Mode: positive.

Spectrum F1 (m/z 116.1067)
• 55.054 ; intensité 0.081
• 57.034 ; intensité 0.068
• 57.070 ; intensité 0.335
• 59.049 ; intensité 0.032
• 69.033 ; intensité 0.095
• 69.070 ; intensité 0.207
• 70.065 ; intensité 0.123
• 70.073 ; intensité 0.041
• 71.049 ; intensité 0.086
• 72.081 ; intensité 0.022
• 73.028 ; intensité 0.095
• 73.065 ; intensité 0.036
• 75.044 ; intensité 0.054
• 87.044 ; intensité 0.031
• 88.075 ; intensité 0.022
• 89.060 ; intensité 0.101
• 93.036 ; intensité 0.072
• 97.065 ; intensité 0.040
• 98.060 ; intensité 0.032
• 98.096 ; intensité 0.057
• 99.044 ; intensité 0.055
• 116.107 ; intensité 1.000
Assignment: The ion is C6H14NO+. tR 0.1 min.
Peaks:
  116.107 = C6H14NO+ (precursor)
  98.096 = C6H12N+ (H2O lost)
  88.075 = C4H10NO+ (C2H4 lost)
  73.065 = C4H9O+ (C2H5N lost)
  72.081 = C4H10N+ (C2H4O lost)
  71.049 = C4H7O+ (C2H7N lost)
  70.065 = C4H8N+ (C2H6O lost)
  69.070 = C5H9+ (CH5NO lost)
  59.049 = C3H7O+ (C3H7N lost)
  57.070 = C4H9+ (C2H5NO lost)
  57.034 = C3H5O+ (C3H9N lost)
  55.054 = C4H7+ (C2H7NO lost)

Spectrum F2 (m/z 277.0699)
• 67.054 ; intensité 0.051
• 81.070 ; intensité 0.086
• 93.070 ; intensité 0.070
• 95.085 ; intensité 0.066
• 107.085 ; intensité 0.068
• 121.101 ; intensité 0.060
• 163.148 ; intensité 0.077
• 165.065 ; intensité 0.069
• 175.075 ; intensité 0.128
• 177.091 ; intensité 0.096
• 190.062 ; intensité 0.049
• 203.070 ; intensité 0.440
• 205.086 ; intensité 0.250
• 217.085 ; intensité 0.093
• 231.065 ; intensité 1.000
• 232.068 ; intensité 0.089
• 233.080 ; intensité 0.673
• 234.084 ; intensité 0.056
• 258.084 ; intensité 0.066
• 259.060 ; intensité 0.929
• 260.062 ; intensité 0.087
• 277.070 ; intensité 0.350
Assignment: Likely formula C14H12O6 ([M+H]+, ion C14H13O6+). tR 0.2 min.
Peaks:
  277.070 = C14H13O6+ (precursor)
  259.060 = C14H11O5+ (H2O lost)
  233.080 = C13H13O4+ (CO2 lost)
  231.065 = C13H11O4+ (CH2O2 lost)
  205.086 = C12H13O3+ (C2O3 lost)
  203.070 = C12H11O3+ (C2H2O3 lost)
  177.091 = C11H13O2+ (C3O4 lost)
  175.075 = C11H11O2+
  93.070 = C7H9+
  81.070 = C6H9+
  67.054 = C5H7+

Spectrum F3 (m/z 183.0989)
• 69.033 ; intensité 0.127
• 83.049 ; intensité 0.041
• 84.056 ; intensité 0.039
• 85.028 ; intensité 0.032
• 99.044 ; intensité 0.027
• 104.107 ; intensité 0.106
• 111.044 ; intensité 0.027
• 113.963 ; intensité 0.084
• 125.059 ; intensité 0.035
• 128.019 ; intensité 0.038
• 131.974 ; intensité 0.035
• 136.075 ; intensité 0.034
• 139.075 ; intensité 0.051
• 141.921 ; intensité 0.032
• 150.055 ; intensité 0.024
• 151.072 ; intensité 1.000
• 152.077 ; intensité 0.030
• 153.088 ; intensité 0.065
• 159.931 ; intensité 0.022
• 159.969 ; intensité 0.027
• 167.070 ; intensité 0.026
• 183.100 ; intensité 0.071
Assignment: The ion is C6H11N6O+. May be an in-source fragment. tR 0.3 min.

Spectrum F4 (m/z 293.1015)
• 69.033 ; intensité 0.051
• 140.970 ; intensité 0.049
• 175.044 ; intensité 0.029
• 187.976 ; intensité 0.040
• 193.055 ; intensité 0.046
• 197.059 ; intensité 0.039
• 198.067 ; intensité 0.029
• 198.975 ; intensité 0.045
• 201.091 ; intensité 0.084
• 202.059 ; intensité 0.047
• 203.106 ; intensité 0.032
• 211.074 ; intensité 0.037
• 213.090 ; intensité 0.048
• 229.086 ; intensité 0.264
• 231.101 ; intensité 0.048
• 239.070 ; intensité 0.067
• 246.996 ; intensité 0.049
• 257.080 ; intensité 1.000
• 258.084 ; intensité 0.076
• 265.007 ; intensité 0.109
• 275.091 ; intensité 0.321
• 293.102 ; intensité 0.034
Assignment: C15H16O6, [M+H]+: Altenuene or an isomer (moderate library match). c12c(O)cc(OC)cc1C1=CC(O)C(O)CC1(C)OC2=O. Class: Organoheterocyclic compounds > Benzopyrans. tR 0.3 min.
Peaks:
  293.102 = C15H17O6+ (precursor)
  275.091 = C15H15O5+ (H2O lost)
  257.080 = C15H13O4+ (2 H2O lost)
  239.070 = C15H11O3+ (3 H2O lost)
  231.101 = C14H15O3+ (CH2O3 lost)
  229.086 = C14H13O3+ (CH2O2 + H2O lost)
  213.090 = C14H13O2+ (CH4O4 lost)
  203.106 = C13H15O2+ (C2H2O4 lost)
  201.091 = C13H13O2+ (C2H4O4 lost)
  197.059 = C13H9O2+ (C2H8O4 lost)
  69.033 = C4H5O+

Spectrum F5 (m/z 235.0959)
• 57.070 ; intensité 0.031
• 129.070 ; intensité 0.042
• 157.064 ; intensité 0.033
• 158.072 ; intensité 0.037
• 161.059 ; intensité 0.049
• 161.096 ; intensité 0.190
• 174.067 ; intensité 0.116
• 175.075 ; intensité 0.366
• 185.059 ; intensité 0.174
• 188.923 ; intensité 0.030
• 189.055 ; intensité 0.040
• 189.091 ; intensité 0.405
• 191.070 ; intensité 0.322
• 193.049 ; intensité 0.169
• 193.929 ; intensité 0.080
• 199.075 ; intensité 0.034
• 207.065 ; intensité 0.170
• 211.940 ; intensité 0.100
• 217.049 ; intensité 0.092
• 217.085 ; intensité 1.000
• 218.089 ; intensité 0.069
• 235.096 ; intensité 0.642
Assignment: Likely formula C13H14O4 ([M+H]+, ion C13H15O4+). tR 0.3 min.
Peaks:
  235.096 = C13H15O4+ (precursor)
  217.085 = C13H13O3+ (H2O lost)
  207.065 = C11H11O4+ (C2H4 lost)
  193.049 = C10H9O4+ (C3H6 lost)
  191.070 = C11H11O3+ (C2H4O lost)
  189.091 = C12H13O2+ (CH2O2 lost)
  185.059 = C12H9O2+ (CH6O2 lost)
  175.075 = C11H11O2+ (C2H4O2 lost)
  174.067 = C11H10O2+•
  161.096 = C11H13O+ (C2H2O3 lost)
  161.059 = C10H9O2+ (C3H6O2 lost)
  129.070 = C10H9+

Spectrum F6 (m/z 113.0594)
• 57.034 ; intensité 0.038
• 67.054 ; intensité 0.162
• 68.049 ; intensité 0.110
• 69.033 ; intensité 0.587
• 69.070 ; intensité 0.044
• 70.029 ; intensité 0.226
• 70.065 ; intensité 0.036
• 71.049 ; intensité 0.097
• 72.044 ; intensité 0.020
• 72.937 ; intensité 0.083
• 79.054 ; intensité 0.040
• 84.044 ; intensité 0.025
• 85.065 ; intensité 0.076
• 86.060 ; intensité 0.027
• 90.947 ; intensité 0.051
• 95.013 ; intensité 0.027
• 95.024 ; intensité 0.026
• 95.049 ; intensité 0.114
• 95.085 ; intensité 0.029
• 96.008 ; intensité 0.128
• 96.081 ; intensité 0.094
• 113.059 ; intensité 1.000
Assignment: The ion is C6H9O2+. tR 0.4 min.
Structure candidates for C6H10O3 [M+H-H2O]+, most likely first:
  (Hydroxyethyl)methacrylate, C=C(C)C(=O)OCCO: 14%
  other: 86%
Peaks:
  113.059 = C6H9O2+ (precursor)
  95.049 = C6H7O+ (H2O lost)
  85.065 = C5H9O+ (CO lost)
  71.049 = C4H7O+ (C2H2O lost)
  69.070 = C5H9+ (CO2 lost)
  69.033 = C4H5O+ (C2H4O lost)
  67.054 = C5H7+ (CH2O2 lost)
  57.034 = C3H5O+ (C3H4O lost)

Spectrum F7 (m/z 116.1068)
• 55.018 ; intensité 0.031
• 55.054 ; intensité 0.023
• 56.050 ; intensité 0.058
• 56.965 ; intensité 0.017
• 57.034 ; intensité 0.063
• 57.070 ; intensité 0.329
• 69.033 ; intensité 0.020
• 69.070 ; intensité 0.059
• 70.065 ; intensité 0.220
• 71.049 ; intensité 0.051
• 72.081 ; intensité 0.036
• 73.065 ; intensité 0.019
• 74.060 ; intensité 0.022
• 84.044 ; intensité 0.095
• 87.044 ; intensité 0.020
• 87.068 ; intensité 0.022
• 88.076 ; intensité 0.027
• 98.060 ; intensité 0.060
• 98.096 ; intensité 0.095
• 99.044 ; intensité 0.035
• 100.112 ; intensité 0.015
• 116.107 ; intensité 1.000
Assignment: The ion is C6H14NO+. tR 0.6 min.
Peaks:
  116.107 = C6H14NO+ (precursor)
  98.096 = C6H12N+ (H2O lost)
  88.076 = C4H10NO+ (C2H4 lost)
  74.060 = C3H8NO+ (C3H6 lost)
  73.065 = C4H9O+ (C2H5N lost)
  72.081 = C4H10N+ (C2H4O lost)
  71.049 = C4H7O+ (C2H7N lost)
  70.065 = C4H8N+ (C2H6O lost)
  69.070 = C5H9+ (CH5NO lost)
  57.070 = C4H9+ (C2H5NO lost)
  57.034 = C3H5O+ (C3H9N lost)
  56.050 = C3H6N+ (C3H8O lost)
  55.054 = C4H7+ (C2H7NO lost)
  55.018 = C3H3O+ (C3H11N lost)

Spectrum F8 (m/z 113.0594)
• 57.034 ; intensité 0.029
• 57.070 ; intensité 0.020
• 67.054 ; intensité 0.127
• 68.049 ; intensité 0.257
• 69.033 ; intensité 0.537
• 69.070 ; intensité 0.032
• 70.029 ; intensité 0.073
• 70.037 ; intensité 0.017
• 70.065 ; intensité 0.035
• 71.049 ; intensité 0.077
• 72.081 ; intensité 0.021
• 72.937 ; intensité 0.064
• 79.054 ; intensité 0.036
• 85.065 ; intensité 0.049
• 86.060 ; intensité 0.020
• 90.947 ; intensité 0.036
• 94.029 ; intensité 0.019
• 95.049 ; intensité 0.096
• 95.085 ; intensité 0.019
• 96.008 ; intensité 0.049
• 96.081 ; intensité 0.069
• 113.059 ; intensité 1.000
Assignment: The ion is C6H9O2+. tR 0.6 min.
Structure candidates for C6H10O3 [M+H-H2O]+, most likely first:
  (Hydroxyethyl)methacrylate, C=C(C)C(=O)OCCO: 14%
  other: 86%
Peaks:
  113.059 = C6H9O2+ (precursor)
  95.049 = C6H7O+ (H2O lost)
  85.065 = C5H9O+ (CO lost)
  71.049 = C4H7O+ (C2H2O lost)
  69.070 = C5H9+ (CO2 lost)
  69.033 = C4H5O+ (C2H4O lost)
  67.054 = C5H7+ (CH2O2 lost)
  57.034 = C3H5O+ (C3H4O lost)

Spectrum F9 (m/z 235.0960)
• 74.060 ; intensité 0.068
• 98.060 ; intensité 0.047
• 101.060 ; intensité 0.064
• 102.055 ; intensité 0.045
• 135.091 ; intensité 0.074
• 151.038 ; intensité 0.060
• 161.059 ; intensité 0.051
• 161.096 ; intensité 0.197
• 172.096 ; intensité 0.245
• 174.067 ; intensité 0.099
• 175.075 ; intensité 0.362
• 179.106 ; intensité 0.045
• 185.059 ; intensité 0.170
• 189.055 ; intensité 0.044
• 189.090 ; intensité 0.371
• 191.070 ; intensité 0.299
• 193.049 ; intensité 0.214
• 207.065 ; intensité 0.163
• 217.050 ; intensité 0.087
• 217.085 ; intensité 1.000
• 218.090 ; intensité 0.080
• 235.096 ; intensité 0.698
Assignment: Likely formula C13H14O4 ([M+H]+, ion C13H15O4+). tR 0.6 min.
Peaks:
  235.096 = C13H15O4+ (precursor)
  217.085 = C13H13O3+ (H2O lost)
  207.065 = C11H11O4+ (C2H4 lost)
  193.049 = C10H9O4+ (C3H6 lost)
  191.070 = C11H11O3+ (C2H4O lost)
  189.090 = C12H13O2+ (CH2O2 lost)
  189.055 = C11H9O3+ (C2H6O lost)
  185.059 = C12H9O2+ (CH6O2 lost)
  179.106 = C11H15O2+ (C2O2 lost)
  175.075 = C11H11O2+ (C2H4O2 lost)
  161.096 = C11H13O+ (C2H2O3 lost)
  161.059 = C10H9O2+ (C3H6O2 lost)
  151.038 = C8H7O3+ (C5H8O lost)
  101.060 = C5H9O2+

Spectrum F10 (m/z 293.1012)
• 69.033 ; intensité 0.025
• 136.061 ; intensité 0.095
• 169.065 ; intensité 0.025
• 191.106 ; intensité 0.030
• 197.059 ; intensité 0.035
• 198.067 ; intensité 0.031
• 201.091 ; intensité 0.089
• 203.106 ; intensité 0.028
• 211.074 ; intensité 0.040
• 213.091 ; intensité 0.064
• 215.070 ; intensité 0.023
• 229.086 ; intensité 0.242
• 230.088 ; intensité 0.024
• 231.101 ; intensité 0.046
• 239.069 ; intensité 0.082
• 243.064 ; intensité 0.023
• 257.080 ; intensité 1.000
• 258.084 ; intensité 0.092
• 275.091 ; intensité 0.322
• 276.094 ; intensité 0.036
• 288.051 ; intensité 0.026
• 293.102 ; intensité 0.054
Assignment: [M+H]+ of Altenuene (C15H16O6); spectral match. COc1cc(O)c2c(c1)C1=CC(O)C(O)CC1(C)OC2=O. (Benzopyrans). tR 0.7 min.
Peaks:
  293.102 = C15H17O6+ (precursor)
  275.091 = C15H15O5+ (H2O lost)
  257.080 = C15H13O4+ (2 H2O lost)
  239.069 = C15H11O3+ (3 H2O lost)
  231.101 = C14H15O3+ (CH2O3 lost)
  229.086 = C14H13O3+ (CH2O2 + H2O lost)
  215.070 = C13H11O3+ (C2H6O3 lost)
  213.091 = C14H13O2+ (CH4O4 lost)
  211.074 = C14H11O2+ (CH6O4 lost)
  203.106 = C13H15O2+ (C2H2O4 lost)
  201.091 = C13H13O2+ (C2H4O4 lost)
  197.059 = C13H9O2+ (C2H8O4 lost)
  191.106 = C12H15O2+
  169.065 = C12H9O+
  69.033 = C4H5O+

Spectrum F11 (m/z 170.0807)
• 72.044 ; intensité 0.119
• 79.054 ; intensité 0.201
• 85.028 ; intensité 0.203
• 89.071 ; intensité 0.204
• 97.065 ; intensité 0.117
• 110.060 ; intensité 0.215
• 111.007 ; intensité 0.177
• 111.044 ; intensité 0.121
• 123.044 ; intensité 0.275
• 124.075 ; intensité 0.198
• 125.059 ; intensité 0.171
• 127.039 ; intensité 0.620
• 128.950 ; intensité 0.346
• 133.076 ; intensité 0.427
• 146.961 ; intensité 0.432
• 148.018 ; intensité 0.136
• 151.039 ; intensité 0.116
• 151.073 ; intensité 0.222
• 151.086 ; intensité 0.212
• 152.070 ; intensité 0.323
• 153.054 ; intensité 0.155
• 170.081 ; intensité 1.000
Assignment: The ion is C8H12NO3+. tR 0.7 min.
Peaks:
  170.081 = C8H12NO3+ (precursor)
  153.054 = C8H9O3+ (NH3 lost)
  152.070 = C8H10NO2+ (H2O lost)
  127.039 = C6H7O3+ (C2H5N lost)
  125.059 = C7H9O2+ (CH3NO lost)
  124.075 = C7H10NO+ (CH2O2 lost)
  123.044 = C7H7O2+ (CH5NO lost)
  111.044 = C6H7O2+ (C2H5NO lost)
  111.007 = C5H3O3+ (C3H9N lost)
  110.060 = C6H8NO+ (C2H4O2 lost)
  97.065 = C6H9O+ (C2H3NO2 lost)
  85.028 = C4H5O2+ (C4H7NO lost)
  79.054 = C6H7+ (C2H5NO3 lost)
  72.044 = C3H6NO+ (C5H6O2 lost)

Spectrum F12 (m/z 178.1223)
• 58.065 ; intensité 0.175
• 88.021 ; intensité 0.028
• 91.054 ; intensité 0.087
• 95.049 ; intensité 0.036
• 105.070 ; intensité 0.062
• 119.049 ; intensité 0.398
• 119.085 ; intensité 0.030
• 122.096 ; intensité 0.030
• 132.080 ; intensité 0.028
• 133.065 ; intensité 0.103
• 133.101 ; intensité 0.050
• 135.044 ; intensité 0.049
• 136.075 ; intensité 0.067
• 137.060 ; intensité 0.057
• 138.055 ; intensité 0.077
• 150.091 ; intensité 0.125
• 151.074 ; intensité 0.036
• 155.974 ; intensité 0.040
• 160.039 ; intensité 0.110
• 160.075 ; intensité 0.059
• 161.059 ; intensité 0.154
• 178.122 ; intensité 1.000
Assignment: The ion is C11H16NO+. tR 0.7 min.
Structure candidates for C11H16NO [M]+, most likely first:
  (2-formylphenyl)methyl-trimethylazanium, C[N+](C)(C)Cc1ccccc1C=O: 25%
  trimethyl(phenacyl)azanium, C[N+](C)(C)CC(=O)c1ccccc1: 4%
  (3-formylphenyl)methyl-trimethylazanium, C[N+](C)(C)Cc1cccc(C=O)c1: 3%
  other: 68%
Peaks:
  178.122 = C11H16NO+ (precursor)
  150.091 = C9H12NO+ (C2H4 lost)
  136.075 = C8H10NO+ (C3H6 lost)
  133.101 = C10H13+ (CH3NO lost)
  133.065 = C9H9O+ (C2H7N lost)
  132.080 = C9H10N+ (C2H6O lost)
  122.096 = C8H12N+ (C3H4O lost)
  119.085 = C9H11+ (C2H5NO lost)
  119.049 = C8H7O+ (C3H9N lost)
  105.070 = C8H9+ (C3H7NO lost)
  95.049 = C6H7O+ (C5H9N lost)
  91.054 = C7H7+ (C4H9NO lost)
  58.065 = C3H8N+

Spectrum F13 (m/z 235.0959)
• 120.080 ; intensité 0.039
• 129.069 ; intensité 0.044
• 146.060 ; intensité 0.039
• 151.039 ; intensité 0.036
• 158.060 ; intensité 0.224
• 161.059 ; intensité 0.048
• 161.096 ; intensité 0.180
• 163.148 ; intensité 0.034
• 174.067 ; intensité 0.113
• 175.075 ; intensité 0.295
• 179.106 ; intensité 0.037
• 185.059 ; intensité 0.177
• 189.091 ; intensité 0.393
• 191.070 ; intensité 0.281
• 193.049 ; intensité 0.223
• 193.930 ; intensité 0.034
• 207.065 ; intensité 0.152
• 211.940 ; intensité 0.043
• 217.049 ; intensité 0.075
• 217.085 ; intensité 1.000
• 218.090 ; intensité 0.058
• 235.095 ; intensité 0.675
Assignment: Likely formula C13H14O4 ([M+H]+, ion C13H15O4+). tR 0.8 min.
Peaks:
  235.095 = C13H15O4+ (precursor)
  217.085 = C13H13O3+ (H2O lost)
  207.065 = C11H11O4+ (C2H4 lost)
  193.049 = C10H9O4+ (C3H6 lost)
  191.070 = C11H11O3+ (C2H4O lost)
  189.091 = C12H13O2+ (CH2O2 lost)
  185.059 = C12H9O2+ (CH6O2 lost)
  175.075 = C11H11O2+ (C2H4O2 lost)
  174.067 = C11H10O2+•
  161.096 = C11H13O+ (C2H2O3 lost)
  161.059 = C10H9O2+ (C3H6O2 lost)
  129.069 = C10H9+

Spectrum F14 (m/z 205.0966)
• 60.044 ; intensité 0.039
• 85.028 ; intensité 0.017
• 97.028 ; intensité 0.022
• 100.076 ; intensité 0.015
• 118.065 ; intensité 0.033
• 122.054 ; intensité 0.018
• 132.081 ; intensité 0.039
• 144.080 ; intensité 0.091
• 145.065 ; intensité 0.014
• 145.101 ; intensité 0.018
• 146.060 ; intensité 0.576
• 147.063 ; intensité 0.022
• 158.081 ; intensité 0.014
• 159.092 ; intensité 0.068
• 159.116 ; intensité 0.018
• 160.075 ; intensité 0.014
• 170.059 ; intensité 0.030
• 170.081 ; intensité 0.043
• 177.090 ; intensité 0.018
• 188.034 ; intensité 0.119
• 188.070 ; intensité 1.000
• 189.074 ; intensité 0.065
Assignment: C11H12N2O2, seen as [M+H]+. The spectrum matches Tryptophan, NC(Cc1c[nH]c2ccccc12)C(=O)O (MSI level 2). The spectrum does not separate it from O=C(O)CNCc1c[nH]c2ccccc12. Compound class: Organoheterocyclic compounds > Indoles and derivatives. tR 0.8 min.
Peaks:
  188.070 = C11H10NO2+ (NH3 lost)
  170.059 = C11H8NO+ (H2O + NH3 lost)
  160.075 = C10H10NO+ (CH3NO lost)
  159.092 = C10H11N2+ (CH2O2 lost)
  146.060 = C9H8NO+ (C2H5NO lost)
  144.080 = C10H10N+ (CH3NO2 lost)
  132.081 = C9H10N+ (C2H3NO2 lost)
  118.065 = C8H8N+ (C3H5NO2 lost)

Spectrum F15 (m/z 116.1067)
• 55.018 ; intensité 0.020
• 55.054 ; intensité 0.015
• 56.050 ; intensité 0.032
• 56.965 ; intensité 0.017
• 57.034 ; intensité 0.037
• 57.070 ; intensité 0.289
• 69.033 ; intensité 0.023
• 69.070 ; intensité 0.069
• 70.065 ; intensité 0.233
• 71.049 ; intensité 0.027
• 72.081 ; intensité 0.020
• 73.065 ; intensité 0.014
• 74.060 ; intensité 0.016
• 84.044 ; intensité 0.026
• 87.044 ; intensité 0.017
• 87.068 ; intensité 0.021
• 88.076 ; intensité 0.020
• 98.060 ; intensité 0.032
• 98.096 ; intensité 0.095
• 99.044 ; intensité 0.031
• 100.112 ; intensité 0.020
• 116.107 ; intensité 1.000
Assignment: The ion is C6H14NO+. tR 0.8 min.
Peaks:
  116.107 = C6H14NO+ (precursor)
  98.096 = C6H12N+ (H2O lost)
  88.076 = C4H10NO+ (C2H4 lost)
  74.060 = C3H8NO+ (C3H6 lost)
  73.065 = C4H9O+ (C2H5N lost)
  72.081 = C4H10N+ (C2H4O lost)
  71.049 = C4H7O+ (C2H7N lost)
  70.065 = C4H8N+ (C2H6O lost)
  69.070 = C5H9+ (CH5NO lost)
  57.070 = C4H9+ (C2H5NO lost)
  57.034 = C3H5O+ (C3H9N lost)
  56.050 = C3H6N+ (C3H8O lost)
  55.054 = C4H7+ (C2H7NO lost)
  55.018 = C3H3O+ (C3H11N lost)

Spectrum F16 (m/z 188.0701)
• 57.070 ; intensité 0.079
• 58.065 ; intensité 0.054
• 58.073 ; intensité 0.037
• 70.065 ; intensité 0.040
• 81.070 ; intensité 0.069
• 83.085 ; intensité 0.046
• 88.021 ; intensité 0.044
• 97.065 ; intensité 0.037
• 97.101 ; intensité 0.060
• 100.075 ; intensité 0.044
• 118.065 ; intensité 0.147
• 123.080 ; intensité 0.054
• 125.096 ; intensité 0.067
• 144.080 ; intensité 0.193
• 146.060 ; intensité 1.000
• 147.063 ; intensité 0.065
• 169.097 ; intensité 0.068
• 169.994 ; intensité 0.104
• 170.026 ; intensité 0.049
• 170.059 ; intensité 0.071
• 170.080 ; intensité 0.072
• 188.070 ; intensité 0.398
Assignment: The ion is C11H10NO2+. tR 0.8 min.
Peaks:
  188.070 = C11H10NO2+ (precursor)
  170.059 = C11H8NO+ (H2O lost)
  146.060 = C9H8NO+ (C2H2O lost)
  144.080 = C10H10N+ (CO2 lost)
  118.065 = C8H8N+ (C3H2O2 lost)

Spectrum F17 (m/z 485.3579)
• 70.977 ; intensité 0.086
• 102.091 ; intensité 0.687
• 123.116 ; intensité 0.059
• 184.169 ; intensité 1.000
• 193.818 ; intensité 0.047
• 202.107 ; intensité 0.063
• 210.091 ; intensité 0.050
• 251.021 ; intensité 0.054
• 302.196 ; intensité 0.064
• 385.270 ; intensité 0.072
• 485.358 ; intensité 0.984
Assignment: Likely formula C26H48N2O6 ([M+H]+, ion C26H49N2O6+). Class: Piperidines. tR 0.8 min.
Structure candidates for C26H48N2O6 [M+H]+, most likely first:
  CC1(C)CC(OC(=O)CCC(=O)OC2CC(C)(C)N(CCO)C(C)(C)C2)CC(C)(C)N1CCO: 49%
  CCON1C(C)(C)CC(OC(=O)CCC(=O)OC2CC(C)(C)N(OCC)C(C)(C)C2)CC1(C)C: 5%
  other: 46%
Peaks:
  485.358 = C26H49N2O6+ (precursor)
  385.270 = C20H37N2O5+
  302.196 = C15H28NO5+
  210.091 = C14H12NO+
  202.107 = C9H16NO4+
  184.169 = C11H22NO+
  123.116 = C9H15+
  102.091 = C5H12NO+

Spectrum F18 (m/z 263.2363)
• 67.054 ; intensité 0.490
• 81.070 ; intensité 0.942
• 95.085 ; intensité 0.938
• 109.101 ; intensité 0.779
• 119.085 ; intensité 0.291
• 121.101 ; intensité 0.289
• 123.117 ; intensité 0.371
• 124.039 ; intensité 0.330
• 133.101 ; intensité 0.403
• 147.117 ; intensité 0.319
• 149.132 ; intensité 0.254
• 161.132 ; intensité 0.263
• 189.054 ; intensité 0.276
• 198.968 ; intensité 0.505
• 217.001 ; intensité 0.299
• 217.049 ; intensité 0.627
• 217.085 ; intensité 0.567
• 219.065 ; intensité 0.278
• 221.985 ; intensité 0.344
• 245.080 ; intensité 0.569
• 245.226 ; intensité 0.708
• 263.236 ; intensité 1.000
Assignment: The ion is C18H31O+. tR 0.8 min.
Peaks:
  263.236 = C18H31O+ (precursor)
  245.226 = C18H29+ (H2O lost)
  161.132 = C12H17+
  149.132 = C11H17+
  147.117 = C11H15+
  133.101 = C10H13+
  123.117 = C9H15+
  121.101 = C9H13+
  119.085 = C9H11+
  109.101 = C8H13+
  95.085 = C7H11+
  81.070 = C6H9+
  67.054 = C5H7+

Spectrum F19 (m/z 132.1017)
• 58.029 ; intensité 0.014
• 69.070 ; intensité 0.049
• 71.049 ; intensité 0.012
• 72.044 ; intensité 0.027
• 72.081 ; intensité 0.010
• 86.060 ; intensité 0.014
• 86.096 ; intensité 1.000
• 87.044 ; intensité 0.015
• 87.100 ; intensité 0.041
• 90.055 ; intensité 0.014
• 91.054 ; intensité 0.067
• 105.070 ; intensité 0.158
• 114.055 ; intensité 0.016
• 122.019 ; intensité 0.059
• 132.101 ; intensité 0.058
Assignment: Likely formula C6H13NO2 ([M+H]+, ion C6H14NO2+). Class: Carboxylic acids and derivatives. tR 0.8 min.
Structure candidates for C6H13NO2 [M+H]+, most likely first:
  Leucine, CC(C)CC(N)C(=O)O: 15%
  Isoleucine, CCC(C)C(N)C(=O)O: 4%
  Norleucine, CCCCC(N)C(=O)O: 4%
  other: 77%
Peaks:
  132.101 = C6H14NO2+ (precursor)
  86.096 = C5H12N+ (CH2O2 lost)
  69.070 = C5H9+ (CH5NO2 lost)

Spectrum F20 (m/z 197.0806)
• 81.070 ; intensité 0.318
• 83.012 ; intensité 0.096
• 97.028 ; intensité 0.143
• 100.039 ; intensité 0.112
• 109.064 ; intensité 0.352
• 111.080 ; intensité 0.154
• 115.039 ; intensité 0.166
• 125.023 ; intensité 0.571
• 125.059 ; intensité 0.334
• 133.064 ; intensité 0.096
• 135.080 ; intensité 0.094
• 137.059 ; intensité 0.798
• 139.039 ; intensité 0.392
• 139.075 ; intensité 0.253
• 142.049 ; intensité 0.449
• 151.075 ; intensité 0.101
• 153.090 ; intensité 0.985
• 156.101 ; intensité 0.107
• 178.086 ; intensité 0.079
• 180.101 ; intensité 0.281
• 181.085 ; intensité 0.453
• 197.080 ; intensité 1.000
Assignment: The ion is C10H13O4+. tR 0.8 min.
Peaks:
  197.080 = C10H13O4+ (precursor)
  153.090 = C9H13O2+ (CO2 lost)
  151.075 = C9H11O2+ (CH2O2 lost)
  139.075 = C8H11O2+ (C2H2O2 lost)
  139.039 = C7H7O3+ (C3H6O lost)
  137.059 = C8H9O2+ (C2H4O2 lost)
  135.080 = C9H11O+ (CH2O3 lost)
  133.064 = C9H9O+ (CH2O2 + H2O lost)
  125.059 = C7H9O2+ (C3H4O2 lost)
  125.023 = C6H5O3+ (C4H8O lost)
  115.039 = C5H7O3+ (C5H6O lost)
  111.080 = C7H11O+ (C3H2O3 lost)
  109.064 = C7H9O+ (C3H4O3 lost)
  97.028 = C5H5O2+
  83.012 = C4H3O2+
  81.070 = C6H9+

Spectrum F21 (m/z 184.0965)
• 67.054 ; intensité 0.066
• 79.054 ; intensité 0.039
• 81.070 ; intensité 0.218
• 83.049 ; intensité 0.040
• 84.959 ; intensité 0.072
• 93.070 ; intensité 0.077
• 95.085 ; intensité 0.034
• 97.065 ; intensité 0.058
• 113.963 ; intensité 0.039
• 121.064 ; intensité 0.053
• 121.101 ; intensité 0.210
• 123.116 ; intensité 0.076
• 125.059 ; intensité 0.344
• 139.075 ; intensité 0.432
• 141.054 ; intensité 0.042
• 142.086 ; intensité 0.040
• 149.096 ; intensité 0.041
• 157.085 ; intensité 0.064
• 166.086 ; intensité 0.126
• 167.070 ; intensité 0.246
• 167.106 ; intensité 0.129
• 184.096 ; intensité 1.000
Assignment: Likely formula C9H13NO3 ([M+H]+, ion C9H14NO3+). tR 0.9 min.
Structure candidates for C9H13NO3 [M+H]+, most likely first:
  3-Aipta, CC(=O)C1=C(O)C(C(C)C)NC1=O: 20%
  other: 80%
Peaks:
  184.096 = C9H14NO3+ (precursor)
  167.070 = C9H11O3+ (NH3 lost)
  166.086 = C9H12NO2+ (H2O lost)
  157.085 = C8H13O3+ (HCN lost)
  142.086 = C7H12NO2+ (C2H2O lost)
  141.054 = C7H9O3+ (C2H5N lost)
  139.075 = C8H11O2+ (CH3NO lost)
  125.059 = C7H9O2+ (C2H5NO lost)
  121.064 = C8H9O+ (CH5NO2 lost)
  97.065 = C6H9O+ (C3H5NO2 lost)
  95.085 = C7H11+ (C2H3NO3 lost)
  93.070 = C7H9+ (C2H5NO3 lost)
  83.049 = C5H7O+
  81.070 = C6H9+
  79.054 = C6H7+
  67.054 = C5H7+

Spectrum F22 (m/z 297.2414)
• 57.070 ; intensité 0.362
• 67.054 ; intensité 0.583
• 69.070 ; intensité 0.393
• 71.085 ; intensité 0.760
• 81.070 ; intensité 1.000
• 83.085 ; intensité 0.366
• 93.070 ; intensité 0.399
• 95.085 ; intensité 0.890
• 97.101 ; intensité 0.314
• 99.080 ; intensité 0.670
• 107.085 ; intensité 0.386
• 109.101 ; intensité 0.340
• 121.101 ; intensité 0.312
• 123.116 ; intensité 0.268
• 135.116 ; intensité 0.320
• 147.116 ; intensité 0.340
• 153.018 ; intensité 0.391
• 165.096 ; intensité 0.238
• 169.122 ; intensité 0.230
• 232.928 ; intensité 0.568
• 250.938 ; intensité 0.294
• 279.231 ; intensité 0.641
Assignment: The ion is C18H33O3+. tR 0.9 min.
Peaks:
  279.231 = C18H31O2+ (H2O lost)
  169.122 = C10H17O2+
  147.116 = C11H15+
  135.116 = C10H15+
  123.116 = C9H15+
  121.101 = C9H13+
  109.101 = C8H13+
  107.085 = C8H11+
  99.080 = C6H11O+
  97.101 = C7H13+
  95.085 = C7H11+
  93.070 = C7H9+
  83.085 = C6H11+
  81.070 = C6H9+
  71.085 = C5H11+
  69.070 = C5H9+
  67.054 = C5H7+
  57.070 = C4H9+

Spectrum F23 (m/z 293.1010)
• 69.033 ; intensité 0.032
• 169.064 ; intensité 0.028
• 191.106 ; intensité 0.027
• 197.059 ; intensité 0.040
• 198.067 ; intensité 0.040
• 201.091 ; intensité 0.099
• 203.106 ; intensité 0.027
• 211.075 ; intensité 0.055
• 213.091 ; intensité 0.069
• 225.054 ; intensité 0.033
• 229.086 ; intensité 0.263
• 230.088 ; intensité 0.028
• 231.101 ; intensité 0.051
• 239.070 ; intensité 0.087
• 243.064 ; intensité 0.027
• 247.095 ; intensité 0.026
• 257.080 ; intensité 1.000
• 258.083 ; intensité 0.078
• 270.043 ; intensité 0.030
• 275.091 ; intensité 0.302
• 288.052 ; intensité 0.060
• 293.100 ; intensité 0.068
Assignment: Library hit: Altenuene; C15H16O6; [M+H]+; COc1cc(O)c2c(c1)C1=CC(O)C(O)CC1(C)OC2=O. Class: Organoheterocyclic compounds / Benzopyrans. tR 0.9 min.
Peaks:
  293.100 = C15H17O6+ (precursor)
  275.091 = C15H15O5+ (H2O lost)
  257.080 = C15H13O4+ (2 H2O lost)
  239.070 = C15H11O3+ (3 H2O lost)
  231.101 = C14H15O3+ (CH2O3 lost)
  229.086 = C14H13O3+ (CH2O2 + H2O lost)
  225.054 = C14H9O3+ (CH8O3 lost)
  213.091 = C14H13O2+ (CH4O4 lost)
  211.075 = C14H11O2+ (CH6O4 lost)
  203.106 = C13H15O2+ (C2H2O4 lost)
  201.091 = C13H13O2+ (C2H4O4 lost)
  197.059 = C13H9O2+ (C2H8O4 lost)
  191.106 = C12H15O2+
  169.064 = C12H9O+
  69.033 = C4H5O+

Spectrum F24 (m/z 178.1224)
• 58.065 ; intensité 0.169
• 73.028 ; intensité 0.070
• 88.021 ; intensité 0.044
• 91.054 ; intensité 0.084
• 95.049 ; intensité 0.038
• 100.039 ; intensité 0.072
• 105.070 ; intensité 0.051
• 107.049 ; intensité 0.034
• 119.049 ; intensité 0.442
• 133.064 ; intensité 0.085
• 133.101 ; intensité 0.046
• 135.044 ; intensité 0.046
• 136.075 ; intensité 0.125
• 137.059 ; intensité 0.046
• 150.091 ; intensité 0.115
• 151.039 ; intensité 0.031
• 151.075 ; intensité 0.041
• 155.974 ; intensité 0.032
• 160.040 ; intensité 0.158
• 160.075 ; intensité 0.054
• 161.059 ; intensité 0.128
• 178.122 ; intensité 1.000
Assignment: The ion is C11H16NO+. tR 0.9 min.
Structure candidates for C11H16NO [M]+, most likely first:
  (2-formylphenyl)methyl-trimethylazanium, C[N+](C)(C)Cc1ccccc1C=O: 25%
  trimethyl(phenacyl)azanium, C[N+](C)(C)CC(=O)c1ccccc1: 4%
  (3-formylphenyl)methyl-trimethylazanium, C[N+](C)(C)Cc1cccc(C=O)c1: 3%
  other: 68%
Peaks:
  178.122 = C11H16NO+ (precursor)
  150.091 = C9H12NO+ (C2H4 lost)
  136.075 = C8H10NO+ (C3H6 lost)
  133.101 = C10H13+ (CH3NO lost)
  133.064 = C9H9O+ (C2H7N lost)
  119.049 = C8H7O+ (C3H9N lost)
  107.049 = C7H7O+ (C4H9N lost)
  105.070 = C8H9+ (C3H7NO lost)
  95.049 = C6H7O+ (C5H9N lost)
  91.054 = C7H7+ (C4H9NO lost)
  58.065 = C3H8N+

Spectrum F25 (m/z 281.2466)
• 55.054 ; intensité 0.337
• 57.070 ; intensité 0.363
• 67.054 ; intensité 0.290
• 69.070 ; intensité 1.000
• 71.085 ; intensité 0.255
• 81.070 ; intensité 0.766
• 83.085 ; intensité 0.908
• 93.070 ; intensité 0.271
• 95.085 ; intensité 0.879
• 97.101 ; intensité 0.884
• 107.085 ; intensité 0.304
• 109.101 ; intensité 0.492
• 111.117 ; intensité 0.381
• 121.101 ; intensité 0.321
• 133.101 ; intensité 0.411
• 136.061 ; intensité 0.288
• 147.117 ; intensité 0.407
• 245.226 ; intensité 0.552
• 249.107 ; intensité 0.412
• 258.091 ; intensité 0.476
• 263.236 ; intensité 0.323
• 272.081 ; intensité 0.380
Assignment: The ion is C18H33O2+. Class: Fatty Acyls. tR 1.0 min.
Peaks:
  263.236 = C18H31O+ (H2O lost)
  245.226 = C18H29+ (2 H2O lost)
  147.117 = C11H15+
  133.101 = C10H13+
  121.101 = C9H13+
  111.117 = C8H15+
  109.101 = C8H13+
  107.085 = C8H11+
  97.101 = C7H13+
  95.085 = C7H11+
  93.070 = C7H9+
  83.085 = C6H11+
  81.070 = C6H9+
  71.085 = C5H11+
  69.070 = C5H9+
  67.054 = C5H7+
  57.070 = C4H9+
  55.054 = C4H7+

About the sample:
Sample origin: Alternaria
Mass spectrometer: Q Exactive
Material: fungal culture extract
Time: 3 weeks
Extract: ethyl acetate
Method: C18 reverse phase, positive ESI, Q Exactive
Project: Chemical and Genetic Fungal Diversity
Tags: LCMS, ALTERNARIA
MassIVE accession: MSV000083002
